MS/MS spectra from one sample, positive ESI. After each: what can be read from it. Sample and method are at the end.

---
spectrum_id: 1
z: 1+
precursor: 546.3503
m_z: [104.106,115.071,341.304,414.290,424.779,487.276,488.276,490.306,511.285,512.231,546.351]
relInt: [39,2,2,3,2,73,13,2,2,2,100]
Level 3: C26H54NO7P | [M+Na]+ | LPC 18:0 or isomer. Elutes at 17.2 min.
Peak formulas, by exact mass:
104.106 C5H14NO+
341.304 C21H41O3+
487.276 C23H45NaO7P+ (C3H9N lost)
546.351 precursor

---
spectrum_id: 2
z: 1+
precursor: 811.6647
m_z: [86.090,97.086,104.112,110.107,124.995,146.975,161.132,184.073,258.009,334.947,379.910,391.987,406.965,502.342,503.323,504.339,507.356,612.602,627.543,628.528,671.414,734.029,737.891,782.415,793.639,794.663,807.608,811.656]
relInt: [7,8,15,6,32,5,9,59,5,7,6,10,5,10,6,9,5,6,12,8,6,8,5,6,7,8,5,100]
sphingomyelin; SM 42:3;O2; C47H91N2O6P; [M+H]+. Sum composition; the individual chains are not resolved. Elutes at 17.7 min.
Peak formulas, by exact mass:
161.132 C12H17+
503.323 C25H48N2O6P+
504.339 C26H51NO6P+
507.356 C25H52N2O6P+
612.602 C42H78NO+ (C5H14NO5P lost)
627.543 C38H76O4P+ (C9H16N2O2 lost)

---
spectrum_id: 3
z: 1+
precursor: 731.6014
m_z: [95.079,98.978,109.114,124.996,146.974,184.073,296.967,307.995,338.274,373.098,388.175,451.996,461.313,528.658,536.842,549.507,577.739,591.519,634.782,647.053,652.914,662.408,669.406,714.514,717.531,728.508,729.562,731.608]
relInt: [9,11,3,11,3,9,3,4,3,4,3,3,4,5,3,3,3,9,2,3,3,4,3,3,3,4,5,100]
Level 3: SM 36:1;O2 | C41H83N2O6P | [M+H]+. Only the total of carbons and double bonds is known. Elutes at 17.7 min.
Peak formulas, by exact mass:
184.073 C5H15NO4P+
461.313 C23H46N2O5P+
731.608 precursor

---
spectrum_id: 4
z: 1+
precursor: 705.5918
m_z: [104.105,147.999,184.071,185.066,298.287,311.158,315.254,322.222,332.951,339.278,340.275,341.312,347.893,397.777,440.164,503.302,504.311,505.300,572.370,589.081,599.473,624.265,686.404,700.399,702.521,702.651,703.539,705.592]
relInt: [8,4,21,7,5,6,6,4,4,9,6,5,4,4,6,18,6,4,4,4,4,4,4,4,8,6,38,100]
Lipid: SM 34:0;O2 (C39H81N2O6P, [M+H]+). Only the total of carbons and double bonds is known. Elutes at 17.8 min.
Peak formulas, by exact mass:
104.105 C5H14NO+
184.071 C5H15NO4P+
341.312 C20H41N2O2+
705.592 precursor

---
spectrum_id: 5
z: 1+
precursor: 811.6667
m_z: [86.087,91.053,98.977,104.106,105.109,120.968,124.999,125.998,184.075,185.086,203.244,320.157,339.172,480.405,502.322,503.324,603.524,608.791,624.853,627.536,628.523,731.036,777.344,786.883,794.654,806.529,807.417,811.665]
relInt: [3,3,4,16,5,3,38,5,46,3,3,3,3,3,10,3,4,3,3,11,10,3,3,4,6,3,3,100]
SM 42:3;O2, C47H91N2O6P, [M+H]+; sphingomyelin by its class-specific fragments. Only the total of carbons and double bonds is known. Elutes at 18.8 min.
Peak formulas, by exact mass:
91.053 C7H7+
104.106 C5H14NO+
120.968 C2H2O4P+
184.075 C12H10NO+
811.665 precursor

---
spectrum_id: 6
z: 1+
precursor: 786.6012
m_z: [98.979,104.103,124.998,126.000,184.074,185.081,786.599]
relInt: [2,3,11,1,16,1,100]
phosphatidylcholine; PC 36:2; C44H84NO8P; [M+H]+. Only the total of carbons and double bonds is known. Elutes at 19.2 min.

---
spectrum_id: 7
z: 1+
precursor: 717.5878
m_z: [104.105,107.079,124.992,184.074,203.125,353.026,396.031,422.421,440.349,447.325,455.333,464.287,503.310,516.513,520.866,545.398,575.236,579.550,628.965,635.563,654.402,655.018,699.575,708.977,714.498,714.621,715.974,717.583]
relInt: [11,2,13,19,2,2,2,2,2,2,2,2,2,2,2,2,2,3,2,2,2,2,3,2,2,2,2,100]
[M+H]+ of SM 35:1;O2, C40H81N2O6P (rule-based lipid annotation). Elutes at 19.4 min.
Peak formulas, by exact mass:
104.105 C5H14NO+
440.349 C22H51NO5P+
447.325 C24H48O5P+
516.513 C35H66NO+
545.398 C30H58O6P+ (C10H24N2 lost)
699.575 C40H80N2O5P+ (H2O lost)
717.583 precursor

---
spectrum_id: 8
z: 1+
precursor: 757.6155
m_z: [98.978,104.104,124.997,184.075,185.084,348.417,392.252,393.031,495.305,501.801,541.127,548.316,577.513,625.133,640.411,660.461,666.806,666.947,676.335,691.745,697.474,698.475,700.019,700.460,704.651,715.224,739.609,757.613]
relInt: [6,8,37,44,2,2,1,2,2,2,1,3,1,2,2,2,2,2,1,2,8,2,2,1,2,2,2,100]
Level 3: SM 38:2;O2 | C43H85N2O6P | [M+H]+. Only the total of carbons and double bonds is known. Elutes at 21.0 min.
Peak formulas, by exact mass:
124.997 C4HN2O3+
739.609 C43H84N2O5P+ (H2O lost)
757.613 precursor

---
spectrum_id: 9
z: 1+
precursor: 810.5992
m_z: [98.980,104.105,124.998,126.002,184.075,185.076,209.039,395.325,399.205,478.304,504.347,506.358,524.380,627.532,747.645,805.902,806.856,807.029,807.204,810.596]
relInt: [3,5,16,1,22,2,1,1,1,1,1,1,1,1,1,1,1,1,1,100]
PC 38:4, C46H84NO8P, [M+H]+; phosphatidylcholine by its class-specific fragments. Sum composition; the individual chains are not resolved. Elutes at 21.7 min.
Peak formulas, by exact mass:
104.105 C5H14NO+
124.998 C2H6O4P+
184.075 C12H10NO+
627.532 C41H71O4+ (C5H14NO4P lost)
810.596 precursor

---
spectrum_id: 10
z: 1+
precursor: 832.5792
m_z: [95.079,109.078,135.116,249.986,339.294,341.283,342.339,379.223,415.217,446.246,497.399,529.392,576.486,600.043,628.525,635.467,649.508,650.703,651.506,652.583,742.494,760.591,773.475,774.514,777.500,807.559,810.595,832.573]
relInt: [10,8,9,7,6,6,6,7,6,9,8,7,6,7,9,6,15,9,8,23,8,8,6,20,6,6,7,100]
Lipid PC 38:4 (C46H84NO8P, [M+Na]+); chains and positions are not fixed. This ion alone may not settle the call. Estimated probability 0.93. Elutes at 22.7 min.
Peak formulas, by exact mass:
135.116 C10H15+
249.986 C8H6NNaO5P+
832.573 precursor

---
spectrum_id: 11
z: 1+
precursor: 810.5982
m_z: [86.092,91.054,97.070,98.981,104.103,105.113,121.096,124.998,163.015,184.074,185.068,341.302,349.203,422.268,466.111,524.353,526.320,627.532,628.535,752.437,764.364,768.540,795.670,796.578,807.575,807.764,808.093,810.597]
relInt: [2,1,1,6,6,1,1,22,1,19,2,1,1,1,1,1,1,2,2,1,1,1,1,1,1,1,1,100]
Level 3: PC 38:4 | C46H84NO8P | [M+H]+. Elutes at 22.7 min.
Peak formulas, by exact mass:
124.998 C2H6O4P+
341.302 C21H41O3+
627.532 C41H71O4+ (C5H14NO4P lost)
628.535 C37H75NO4P+ (C9H10O4 lost)
810.597 precursor

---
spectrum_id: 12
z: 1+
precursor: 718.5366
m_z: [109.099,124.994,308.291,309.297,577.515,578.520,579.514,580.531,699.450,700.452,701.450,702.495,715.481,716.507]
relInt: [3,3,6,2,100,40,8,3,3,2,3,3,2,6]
PE 34:1, C39H76NO8P, [M+H]+; phosphatidylethanolamine by its class-specific fragments. Sum composition; the individual chains are not resolved. Elutes at 23.0 min.
Peak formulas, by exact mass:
308.291 C20H38NO+
577.515 C37H69O4+ (C2H8NO4P lost)
579.514 C33H72O5P+ (C6H5NO3 lost)

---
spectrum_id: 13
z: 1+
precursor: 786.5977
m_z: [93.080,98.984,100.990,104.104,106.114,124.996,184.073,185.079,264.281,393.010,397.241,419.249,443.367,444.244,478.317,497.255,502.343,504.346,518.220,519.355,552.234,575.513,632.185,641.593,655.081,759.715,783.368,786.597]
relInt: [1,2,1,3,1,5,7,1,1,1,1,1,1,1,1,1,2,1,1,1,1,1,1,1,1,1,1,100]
[M+H]+ of PC 36:2, C44H84NO8P (rule-based lipid annotation). Elutes at 23.5 min.
Peak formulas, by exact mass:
98.984 H4O4P+
184.073 C5H15NO4P+
443.367 C26H52O3P+
786.597 precursor

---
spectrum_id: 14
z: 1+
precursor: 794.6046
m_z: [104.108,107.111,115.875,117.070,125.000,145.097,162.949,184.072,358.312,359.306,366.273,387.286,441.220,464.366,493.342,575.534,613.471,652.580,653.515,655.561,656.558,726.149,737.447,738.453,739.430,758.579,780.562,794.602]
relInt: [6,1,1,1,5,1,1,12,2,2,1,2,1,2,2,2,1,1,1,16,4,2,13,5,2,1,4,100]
[M+H]+ of PC O-38:5, C46H84NO7P (rule-based lipid annotation). Only the total of carbons and double bonds is known. Elutes at 23.9 min.
Peak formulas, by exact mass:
104.108 C5H14NO+
117.070 C9H9+
125.000 C2H6O4P+
184.072 C5H15NO4P+
358.312 C24H40NO+
366.273 C18H41NO4P+
387.286 C25H39O3+
493.342 C29H50O4P+
656.558 C42H74NO4+ (C4H11O3P lost)
758.579 C46H81NO5P+ (2 H2O lost)
794.602 precursor

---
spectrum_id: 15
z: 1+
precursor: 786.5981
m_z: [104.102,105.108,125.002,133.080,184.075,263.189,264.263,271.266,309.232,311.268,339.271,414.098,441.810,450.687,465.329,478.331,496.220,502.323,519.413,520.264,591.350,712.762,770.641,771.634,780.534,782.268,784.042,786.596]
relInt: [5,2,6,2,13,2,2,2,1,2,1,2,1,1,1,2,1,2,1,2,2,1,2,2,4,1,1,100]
Fragments are those of a phosphatidylcholine. Mass fits PC 36:2, C44H84NO8P, as [M+H]+. Only the total of carbons and double bonds is known. Elutes at 24.1 min.
Peak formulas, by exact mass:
184.075 C12H10NO+
502.323 C26H49NO6P+
519.413 C29H60O5P+
786.596 precursor

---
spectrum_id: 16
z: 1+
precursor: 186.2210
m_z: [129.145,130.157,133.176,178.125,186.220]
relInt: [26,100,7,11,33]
The ion is C12H28N+. Class: Organonitrogen compounds. Estimated probability 1.00. Elutes at 24.6 min.
Peak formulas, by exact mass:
130.157 C8H20N+ (C4H8 lost)
186.220 precursor

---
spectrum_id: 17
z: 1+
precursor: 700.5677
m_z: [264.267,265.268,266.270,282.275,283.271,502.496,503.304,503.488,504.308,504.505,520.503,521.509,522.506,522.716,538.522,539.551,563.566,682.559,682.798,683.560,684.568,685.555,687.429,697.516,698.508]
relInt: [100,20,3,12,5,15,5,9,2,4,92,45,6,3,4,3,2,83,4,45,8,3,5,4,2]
Level 3: HexCer 18:1;O2/16:0 | C40H77NO8 | [M+H]+. Elutes at 24.9 min.
Peak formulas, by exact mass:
264.267 C18H34N+
502.496 C34H64NO+ (C6H14O7 lost)
520.503 C34H66NO2+ (C6H12O6 lost)
522.506 C37H64N+ (C3H14O8 lost)
538.522 C34H68NO3+ (C6H10O5 lost)
682.559 C40H76NO7+ (H2O lost)

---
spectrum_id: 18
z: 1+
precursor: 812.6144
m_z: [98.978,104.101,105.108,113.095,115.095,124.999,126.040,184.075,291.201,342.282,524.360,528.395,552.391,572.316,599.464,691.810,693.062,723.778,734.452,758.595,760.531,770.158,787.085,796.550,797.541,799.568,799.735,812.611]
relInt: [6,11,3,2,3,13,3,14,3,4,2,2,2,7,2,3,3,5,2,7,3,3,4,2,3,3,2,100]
PC 38:3, C46H86NO8P, [M+H]+; phosphatidylcholine by its class-specific fragments. Elutes at 25.2 min.
Peak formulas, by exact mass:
113.095 C7H13O+
124.999 C2H6O4P+
126.040 C2H8NO5+
599.464 C31H68O8P+
812.611 precursor

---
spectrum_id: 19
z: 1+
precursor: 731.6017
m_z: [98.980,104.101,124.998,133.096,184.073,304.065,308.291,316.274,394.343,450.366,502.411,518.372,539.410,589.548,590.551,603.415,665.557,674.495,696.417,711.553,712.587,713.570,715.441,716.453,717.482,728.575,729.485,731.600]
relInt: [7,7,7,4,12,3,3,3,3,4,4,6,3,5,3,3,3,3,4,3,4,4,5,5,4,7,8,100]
Lipid: SM 36:1;O2 (C41H83N2O6P, [M+H]+). Sum composition; the individual chains are not resolved. Elutes at 25.4 min.
Peak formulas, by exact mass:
133.096 C5H13N2O2+
184.073 C5H15NO4P+
308.291 C20H38NO+
590.551 C38H72NO3+ (C3H12NO3P lost)
731.600 precursor

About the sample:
Organism: Homo sapiens
Acquired on: micrOTOF-Q II
Material: blood
Clinical group: COVID-19 (SARS-CoV-2), hospitalized
Method: reverse phase C18, ESI positive, micrOTOF-Q II
Extract: acetonitrile-methanol (1:1)
Project: Randomized clinical trial for the treatment of moderate to severe cases of the disease caused by the new coronavirus-2019 with chloroquine and placebo versus chloroquine and colchicine
Keywords: SARS-CoV-2, Covid-19, chloroquine, colchicine, CoronaMassKB
Accession: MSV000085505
